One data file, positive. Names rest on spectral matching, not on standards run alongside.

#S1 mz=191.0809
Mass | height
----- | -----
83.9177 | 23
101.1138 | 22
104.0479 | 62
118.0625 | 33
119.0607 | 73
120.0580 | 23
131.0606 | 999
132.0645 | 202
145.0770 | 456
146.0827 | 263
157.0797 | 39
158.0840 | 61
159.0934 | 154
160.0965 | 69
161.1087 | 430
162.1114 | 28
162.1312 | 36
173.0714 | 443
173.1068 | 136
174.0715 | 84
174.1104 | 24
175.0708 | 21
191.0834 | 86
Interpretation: Fragment formulas: 173.0714 C10H9N2O+, 145.0770 C9H9N2+, 131.0606 C8H7N2+, 119.0607 C7H7N2+, 104.0479 C7H6N+. Tentative: Procodazole (C10H10N2O2, [M+H]+), c12ccccc1[nH]c(CCC(=O)O)n2, or a close isomer. (Organoheterocyclic compounds > Benzimidazoles). Retention time: 46 s.

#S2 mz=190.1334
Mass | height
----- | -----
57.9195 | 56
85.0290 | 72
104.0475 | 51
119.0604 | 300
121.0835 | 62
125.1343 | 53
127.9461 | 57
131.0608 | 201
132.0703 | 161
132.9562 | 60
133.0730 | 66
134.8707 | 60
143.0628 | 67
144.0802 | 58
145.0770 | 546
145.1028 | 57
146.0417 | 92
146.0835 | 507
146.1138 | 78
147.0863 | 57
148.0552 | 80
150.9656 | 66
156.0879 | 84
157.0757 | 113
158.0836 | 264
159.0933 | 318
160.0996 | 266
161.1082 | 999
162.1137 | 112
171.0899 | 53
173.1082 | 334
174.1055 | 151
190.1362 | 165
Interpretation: Assigned ions: 173.1082 C11H13N2+, 161.1082 C10H13N2+, 159.0933 C10H11N2+, 145.0770 C9H9N2+, 131.0608 C8H7N2+, 119.0604 C7H7N2+. Ion C11H16N3+, likely [M+H]+ of C11H15N3; structure open. Retention time: 45 s.

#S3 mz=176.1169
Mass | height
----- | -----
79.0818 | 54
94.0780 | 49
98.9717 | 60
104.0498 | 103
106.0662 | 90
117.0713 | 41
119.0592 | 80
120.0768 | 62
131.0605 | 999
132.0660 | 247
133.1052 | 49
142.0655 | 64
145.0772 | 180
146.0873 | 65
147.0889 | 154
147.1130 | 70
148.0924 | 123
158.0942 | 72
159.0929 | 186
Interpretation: Fragments: 159.0929 C10H11N2+, 145.0772 C9H9N2+, 131.0605 C8H7N2+, 104.0498 C7H6N+. Ion C10H14N3+, likely [M+H]+ of C10H13N3; structure open. Retention time: 34 s.

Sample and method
Acquired on: impact
Preparation in this study: Sea surface water extracted on C18 or carbon solid phase; aerosol collected as sea spray; injections of 5-20 uL; reversed-phase LC on Bruker maXis Impact QTOF.
Study design: Marine sea surface water and sea spray aerosol samples were collected over a period of weeks in a mesocosm-type study (CAICE). Surface water was extracted on C18 or carbon (CARB) solid-phase filters and compared with aerosol samples by LC-MS.
Extract: carbon solid-phase filter
Method: injection 20 uL
Material: sea surface water
Dataset: CAICE CARB C18 Aerosol Headspace Samples Maxis Impact LCMS Runs
Keywords: CAICE
